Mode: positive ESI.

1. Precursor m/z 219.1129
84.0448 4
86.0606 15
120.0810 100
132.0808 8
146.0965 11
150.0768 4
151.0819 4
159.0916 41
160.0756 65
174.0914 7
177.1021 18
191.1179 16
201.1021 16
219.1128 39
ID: Ion C12H15N2O2+, likely [M+H]+ of C12H14N2O2; structure open. Likely class: Carboxylic acids and derivatives. Confidence 0.86. Elutes at 189 s.
Possible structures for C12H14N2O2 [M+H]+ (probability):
- Cyclo(L-Phe-Ala), CC1NC(=O)C(Cc2ccccc2)NC1=O, p=31%
- other, p=69%
Fragment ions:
- 86.0606 C4H8NO+ loss of C8H7NO
- 120.0810 C8H10N+ loss of C4H5NO2
- 132.0808 C9H10N+ loss of C3H5NO2
- 146.0965 C10H12N+ loss of C2H3NO2
- 159.0916 C10H11N2+ loss of C2H4O2
- 160.0756 C10H10NO+ loss of C2H5NO
- 174.0914 C11H12NO+ loss of CH3NO
- 177.1021 C10H13N2O+ loss of C2H2O
- 191.1179 C11H15N2O+ loss of CO
- 201.1021 C12H13N2O+ loss of H2O
- 219.1128 C12H15N2O2+ precursor

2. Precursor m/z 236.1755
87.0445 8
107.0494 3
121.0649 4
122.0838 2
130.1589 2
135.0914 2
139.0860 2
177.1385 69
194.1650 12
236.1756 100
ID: Ion formula C13H22N3O+; adduct and structure open. Confidence 0.99. Elutes at 217 s.
Fragment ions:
- 121.0649 C8H9O+ loss of C5H13N3
- 177.1385 C11H17N2+ loss of C2H5NO
- 194.1650 C11H20N3+ loss of C2H2O
- 236.1756 C13H22N3O+ precursor

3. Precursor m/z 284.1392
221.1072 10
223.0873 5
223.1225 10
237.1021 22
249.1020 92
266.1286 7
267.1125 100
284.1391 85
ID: Ion C16H18N3O2+, likely [M+H]+ of C16H17N3O2; structure open. Confidence 0.94. Elutes at 182 s.
Fragment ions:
- 221.1072 C15H13N2+ loss of CH5NO2
- 223.0873 C14H11N2O+ loss of C2H7NO
- 223.1225 C15H15N2+ loss of CH3NO2
- 237.1021 C15H13N2O+ loss of CH5NO
- 249.1020 C16H13N2O+ loss of H2O + NH3
- 266.1286 C16H16N3O+ loss of H2O
- 267.1125 C16H15N2O2+ loss of NH3
- 284.1391 C16H18N3O2+ precursor

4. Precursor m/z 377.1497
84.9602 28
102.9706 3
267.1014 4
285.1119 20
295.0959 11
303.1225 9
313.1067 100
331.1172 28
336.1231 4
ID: No annotation. Elutes at 209 s.

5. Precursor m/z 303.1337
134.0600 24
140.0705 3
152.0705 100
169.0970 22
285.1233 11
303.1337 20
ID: Ion formula C16H19N2O4+; adduct and structure open. Confidence 0.97. Elutes at 174 s.
Fragment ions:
- 134.0600 C8H8NO+ loss of C8H11NO3
- 152.0705 C8H10NO2+ loss of C8H9NO2
- 169.0970 C8H13N2O2+ loss of C8H6O2
- 285.1233 C16H17N2O3+ loss of H2O
- 303.1337 C16H19N2O4+ precursor

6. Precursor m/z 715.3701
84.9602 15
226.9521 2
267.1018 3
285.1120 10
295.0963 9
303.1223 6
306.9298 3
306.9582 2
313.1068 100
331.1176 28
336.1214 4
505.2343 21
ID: No annotation. Elutes at 203 s.

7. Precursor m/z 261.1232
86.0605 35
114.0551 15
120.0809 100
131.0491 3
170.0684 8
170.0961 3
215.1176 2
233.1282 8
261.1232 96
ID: Ion formula C14H17N2O3+; adduct and structure open. Likely class: Carboxylic acids and derivatives. Confidence 1.00. Elutes at 199 s.
Fragment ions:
- 86.0605 C4H8NO+ loss of C10H9NO2
- 114.0551 C5H8NO2+ loss of C9H9NO
- 120.0809 C8H10N+ loss of C6H7NO3
- 233.1282 C13H17N2O2+ loss of CO
- 261.1232 C14H17N2O3+ precursor

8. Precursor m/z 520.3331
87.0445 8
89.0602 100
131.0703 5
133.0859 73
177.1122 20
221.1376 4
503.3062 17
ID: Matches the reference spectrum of undecaethylene glycol. Formula C22H46O12, ion [M+NH4]+, structure OCCOCCOCCOCCOCCOCCOCCOCCOCCOCCOCCO. Class: Organic oxygen compounds > Organooxygen compounds. Elutes at 213 s.
Fragment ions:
- 87.0445 C4H7O2+
- 89.0602 C4H9O2+ (*CCOCCO)
- 131.0703 C6H11O3+
- 133.0859 C6H13O3+ (*CCOCCOCCO)
- 177.1122 C8H17O4+ (*CCOCCOCCOCCO)
- 221.1376 C10H21O5+ (*CCOCCOCCOCCOCCO)
- 503.3062 C22H47O12+ loss of NH3

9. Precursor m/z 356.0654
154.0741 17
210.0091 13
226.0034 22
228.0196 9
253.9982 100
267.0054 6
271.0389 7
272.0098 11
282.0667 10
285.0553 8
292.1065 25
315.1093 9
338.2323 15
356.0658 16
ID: Unknown. Elutes at 209 s.

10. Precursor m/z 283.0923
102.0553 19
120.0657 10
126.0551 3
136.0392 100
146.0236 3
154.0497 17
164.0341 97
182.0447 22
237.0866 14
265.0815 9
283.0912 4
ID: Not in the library, but it fragments like methyl 2-[(3-formamido-2-hydroxybenzoyl)amino]-3-hydroxybutanoate (COC(=O)C(NC(=O)c1cccc(NC=O)c1O)C(C)O) offset by -14.0157 = -CH2. That gives C12H14N2O6 ([M+H]+). Treat the relationship as a lead only. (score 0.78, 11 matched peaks). Elutes at 208 s.
Fragment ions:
- 102.0553 C4H8NO2+ loss of C8H7NO4
- 120.0657 C4H10NO3+ loss of C8H5NO3
- 126.0551 C6H8NO2+ loss of C6H7NO4
- 136.0392 C7H6NO2+ loss of C5H9NO4
- 154.0497 C7H8NO3+ loss of C5H7NO3
- 164.0341 C8H6NO3+ loss of C4H9NO3
- 182.0447 C8H8NO4+ loss of C4H7NO2
- 237.0866 C11H13N2O4+ loss of CH2O2
- 265.0815 C12H13N2O5+ loss of H2O
- 283.0912 C12H15N2O6+ precursor

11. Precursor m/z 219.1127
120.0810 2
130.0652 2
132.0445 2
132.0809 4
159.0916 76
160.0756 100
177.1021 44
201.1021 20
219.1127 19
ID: Ion C12H15N2O2+, likely [M+H]+ of C12H14N2O2; structure open. Likely class: Indoles and derivatives. Confidence 1.00. Elutes at 200 s.
Possible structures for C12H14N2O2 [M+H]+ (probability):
- N-Acetylserotonin, CC(=O)NCCc1c[nH]c2ccc(O)cc12, p=11%
- 3a-acetoxyl-1,2,3,3a,8,8a-hexahydropyrrolo-[2,3-b]indol, CC(=O)OC12CCNC1Nc1ccccc12, p=3%
- other, p=86%
Fragment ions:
- 132.0809 C9H10N+ loss of C3H5NO2
- 159.0916 C10H11N2+ loss of C2H4O2
- 160.0756 C10H10NO+ loss of C2H5NO
- 177.1021 C10H13N2O+ loss of C2H2O
- 201.1021 C12H13N2O+ loss of H2O
- 219.1127 C12H15N2O2+ precursor

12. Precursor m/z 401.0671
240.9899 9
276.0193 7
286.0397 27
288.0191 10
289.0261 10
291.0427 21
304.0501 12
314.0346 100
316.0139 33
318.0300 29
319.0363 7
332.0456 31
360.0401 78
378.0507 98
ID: Unknown. Elutes at 190 s.

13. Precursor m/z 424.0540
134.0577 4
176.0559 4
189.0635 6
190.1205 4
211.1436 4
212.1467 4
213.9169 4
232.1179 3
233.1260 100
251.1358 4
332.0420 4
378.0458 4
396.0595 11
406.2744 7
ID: No confident match or formula. Elutes at 212 s.

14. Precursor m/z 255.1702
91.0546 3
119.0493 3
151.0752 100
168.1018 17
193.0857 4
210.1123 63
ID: Ion C13H23N2O3+, likely [M+NH4]+ of C13H19NO3; structure open. Confidence 0.86. Elutes at 193 s.
Possible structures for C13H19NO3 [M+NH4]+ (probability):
- CCCC(=O)NCCc1ccc(O)c(OC)c1 (in silico), p=15%
- COc1cc(CCNC(=O)C(C)C)ccc1O (in silico), p=6%
- other, p=79%
Fragment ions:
- 151.0752 C9H11O2+ loss of C4H12N2O
- 168.1018 C9H14NO2+ loss of C4H9NO
- 210.1123 C11H16NO3+ loss of C2H7N

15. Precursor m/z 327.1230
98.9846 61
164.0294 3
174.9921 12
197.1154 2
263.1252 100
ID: Not annotated. Elutes at 216 s.

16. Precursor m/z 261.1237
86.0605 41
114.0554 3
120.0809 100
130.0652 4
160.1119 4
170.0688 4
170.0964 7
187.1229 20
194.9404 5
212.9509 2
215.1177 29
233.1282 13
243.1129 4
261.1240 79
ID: Level 3: C14H16N2O3 | [M+H]+ | cyclo(-L-Phe-D-6-Hyp) or isomer | c1cccc(CC2NC(=O)C3(O)CCCN3C2=O)c1. Compound class: Organic acids and derivatives / Carboxylic acids and derivatives. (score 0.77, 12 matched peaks). Elutes at 183 s.
Fragment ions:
- 86.0605 C4H8NO+ loss of C10H9NO2
- 114.0554 C5H8NO2+ loss of C9H9NO
- 120.0809 C8H10N+ loss of C6H7NO3
- 130.0652 C9H8N+ loss of C5H9NO3
- 160.1119 C11H14N+ loss of C3H3NO3
- 170.0964 C12H12N+ loss of C2H5NO3
- 187.1229 C12H15N2+ loss of C2H2O3
- 215.1177 C13H15N2O+ loss of CH2O2
- 261.1240 C14H17N2O3+ precursor

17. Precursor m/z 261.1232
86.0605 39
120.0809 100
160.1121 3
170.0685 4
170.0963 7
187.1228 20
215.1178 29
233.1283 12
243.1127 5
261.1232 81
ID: Level 3: C14H16N2O3 | [M+H]+ | cyclo(-L-Phe-D-6-Hyp) or isomer | O=C1C(Cc2ccccc2)NC(=O)C2(O)CCCN12. Class: Organic acids and derivatives / Carboxylic acids and derivatives. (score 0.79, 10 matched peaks). Elutes at 188 s.
Fragment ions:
- 86.0605 C4H8NO+ loss of C10H9NO2
- 120.0809 C8H10N+ loss of C6H7NO3
- 160.1121 C11H14N+ loss of C3H3NO3
- 170.0963 C12H12N+ loss of C2H5NO3
- 187.1228 C12H15N2+ loss of C2H2O3
- 215.1178 C13H15N2O+ loss of CH2O2
- 261.1232 C14H17N2O3+ precursor

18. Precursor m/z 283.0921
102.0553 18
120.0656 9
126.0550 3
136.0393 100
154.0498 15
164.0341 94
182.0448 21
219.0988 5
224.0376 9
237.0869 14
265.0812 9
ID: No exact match. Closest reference: methyl 2-[(3-formamido-2-hydroxybenzoyl)amino]-3-hydroxybutanoate, COC(=O)C(NC(=O)c1cccc(NC=O)c1O)C(C)O ([M+H]+ 297.1081), shifted by -14.0157 (-CH2). Ion C12H15N2O6+, neutral C12H14N2O6. The scaffold is a hypothesis. Elutes at 213 s.
Fragment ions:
- 102.0553 C4H8NO2+ loss of C8H7NO4
- 120.0656 C4H10NO3+ loss of C8H5NO3
- 126.0550 C6H8NO2+ loss of C6H7NO4
- 136.0393 C7H6NO2+ loss of C5H9NO4
- 154.0498 C7H8NO3+ loss of C5H7NO3
- 164.0341 C8H6NO3+ loss of C4H9NO3
- 182.0448 C8H8NO4+ loss of C4H7NO2
- 237.0869 C11H13N2O4+ loss of CH2O2
- 265.0812 C12H13N2O5+ loss of H2O

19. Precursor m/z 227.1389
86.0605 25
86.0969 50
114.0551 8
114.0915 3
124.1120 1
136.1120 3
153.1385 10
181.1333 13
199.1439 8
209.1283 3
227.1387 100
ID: Ion formula C11H19N2O3+; adduct and structure open. Likely class: Carboxylic acids and derivatives. Confidence 1.00. Elutes at 173 s.
Fragment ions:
- 86.0605 C4H8NO+ loss of C7H11NO2
- 86.0969 C5H12N+ loss of C6H7NO3
- 114.0551 C5H8NO2+ loss of C6H11NO
- 114.0915 C6H12NO+ loss of C5H7NO2
- 136.1120 C9H14N+ loss of C2H5NO3
- 153.1385 C9H17N2+ loss of C2H2O3
- 181.1333 C10H17N2O+ loss of CH2O2
- 199.1439 C10H19N2O2+ loss of CO
- 209.1283 C11H17N2O2+ loss of H2O
- 227.1387 C11H19N2O3+ precursor

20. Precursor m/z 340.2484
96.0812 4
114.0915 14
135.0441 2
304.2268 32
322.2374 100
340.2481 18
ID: Ion C19H34NO4+, likely [M+H]+ of C19H33NO4; structure open. Confidence 0.87. Elutes at 217 s.
Fragment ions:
- 114.0915 C6H12NO+
- 304.2268 C19H30NO2+ loss of 2 H2O
- 322.2374 C19H32NO3+ loss of H2O
- 340.2481 C19H34NO4+ precursor

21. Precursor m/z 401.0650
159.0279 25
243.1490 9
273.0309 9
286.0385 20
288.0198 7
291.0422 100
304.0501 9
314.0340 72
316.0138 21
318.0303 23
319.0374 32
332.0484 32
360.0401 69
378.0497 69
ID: Unknown. Elutes at 192 s.

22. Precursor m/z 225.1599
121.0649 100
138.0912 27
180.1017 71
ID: Ion formula C12H21N2O2+; adduct and structure open. Likely class: Phenols. Confidence 1.00. Elutes at 179 s.
Possible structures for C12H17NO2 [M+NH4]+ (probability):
- C4 0 N-Acyl Tyramine, CCCC(=O)NCCc1ccc(O)cc1, p=20%
- other, p=80%
Fragment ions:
- 121.0649 C8H9O+ loss of C4H12N2O
- 138.0912 C8H12NO+ loss of C4H9NO
- 180.1017 C10H14NO2+ loss of C2H7N

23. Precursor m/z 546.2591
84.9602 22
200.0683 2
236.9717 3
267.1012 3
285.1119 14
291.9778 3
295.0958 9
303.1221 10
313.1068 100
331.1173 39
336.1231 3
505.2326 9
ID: Not annotated. Elutes at 202 s.

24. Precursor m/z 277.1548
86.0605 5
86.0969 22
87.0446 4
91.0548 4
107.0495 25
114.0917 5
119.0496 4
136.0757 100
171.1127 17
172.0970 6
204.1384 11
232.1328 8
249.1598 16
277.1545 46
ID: [M+H]+ of Cyclo(Tyr-Leu) (C15H20N2O3); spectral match. CC(C)CC1NC(=O)C(Cc2ccc(O)cc2)NC1=O Regioisomers cannot be ruled out by MS2. Belongs to Organic acids and derivatives / Carboxylic acids and derivatives. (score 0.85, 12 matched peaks). Elutes at 195 s.
Fragment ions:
- 86.0969 C5H12N+ loss of C10H9NO3
- 91.0548 C7H7+ loss of C8H14N2O3
- 107.0495 C7H7O+ loss of C8H14N2O2
- 114.0917 C6H12NO+ loss of C9H9NO2
- 119.0496 C8H7O+ loss of C7H14N2O2
- 136.0757 C8H10NO+ loss of C7H11NO2
- 171.1127 C8H15N2O2+ loss of C7H6O
- 204.1384 C13H18NO+ loss of C2H3NO2
- 232.1328 C14H18NO2+ loss of CH3NO
- 249.1598 C14H21N2O2+ loss of CO
- 277.1545 C15H21N2O3+ precursor

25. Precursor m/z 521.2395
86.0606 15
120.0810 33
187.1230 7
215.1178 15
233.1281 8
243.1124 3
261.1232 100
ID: Ion formula C28H33N4O6+; adduct and structure open. Likely class: Carboxylic acids and derivatives. Confidence 1.00. Elutes at 186 s.
Fragment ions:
- 86.0606 C4H8NO+
- 120.0810 C8H10N+
- 187.1230 C12H15N2+
- 215.1178 C13H15N2O+
- 233.1281 C13H17N2O2+
- 261.1232 C14H17N2O3+

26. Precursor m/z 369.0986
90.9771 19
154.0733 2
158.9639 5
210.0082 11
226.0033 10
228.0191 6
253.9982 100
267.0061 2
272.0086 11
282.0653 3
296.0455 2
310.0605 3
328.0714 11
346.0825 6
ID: Unassigned. Elutes at 206 s.

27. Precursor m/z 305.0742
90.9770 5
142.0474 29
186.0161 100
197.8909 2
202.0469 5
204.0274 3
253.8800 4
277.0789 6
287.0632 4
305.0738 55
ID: Ion C12H14N2NaO6+, likely [M+Na]+ of C12H14N2O6; structure open. Confidence 0.97. Elutes at 201 s.
Possible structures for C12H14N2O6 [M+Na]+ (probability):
- N-(3-formamido-2-hydroxybenzoyl)-l-threonine, CC(O)C(NC(=O)c1cccc(NC=O)c1O)C(=O)O, p=40%
- COC(=O)C(CO)NC(=O)c1cccc(NC=O)c1O, p=9%
- other, p=51%
Fragment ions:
- 142.0474 C4H9NNaO3+ loss of C8H5NO3
- 186.0161 C8H5NNaO3+ loss of C4H9NO3
- 202.0469 C9H9NNaO3+ loss of C3H5NO3
- 277.0789 C11H14N2NaO5+ loss of CO
- 305.0738 C12H14N2NaO6+ precursor

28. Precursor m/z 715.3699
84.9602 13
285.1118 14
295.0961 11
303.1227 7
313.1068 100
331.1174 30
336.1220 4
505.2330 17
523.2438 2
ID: Unassigned. Elutes at 211 s.

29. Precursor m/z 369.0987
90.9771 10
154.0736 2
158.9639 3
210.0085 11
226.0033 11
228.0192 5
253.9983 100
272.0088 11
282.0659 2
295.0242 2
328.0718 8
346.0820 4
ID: No annotation. Elutes at 212 s.

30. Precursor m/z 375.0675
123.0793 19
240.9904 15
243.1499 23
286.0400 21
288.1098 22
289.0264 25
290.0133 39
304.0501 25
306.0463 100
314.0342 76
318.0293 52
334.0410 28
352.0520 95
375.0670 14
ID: No confident match or formula. Elutes at 188 s.

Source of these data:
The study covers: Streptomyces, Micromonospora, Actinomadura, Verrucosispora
Mass spectrometer: Q Exactive
Preparation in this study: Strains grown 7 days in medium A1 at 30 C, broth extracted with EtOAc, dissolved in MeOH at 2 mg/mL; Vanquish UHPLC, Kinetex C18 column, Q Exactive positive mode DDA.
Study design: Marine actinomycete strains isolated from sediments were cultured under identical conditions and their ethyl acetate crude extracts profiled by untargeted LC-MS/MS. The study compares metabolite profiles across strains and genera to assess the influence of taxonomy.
Medium: medium A1
Extract: ethyl acetate
Strain: PTE-040
Method: Q Exactive, C18, positive mode
Time: 7 days
Material: bacterial culture crude extract
Title: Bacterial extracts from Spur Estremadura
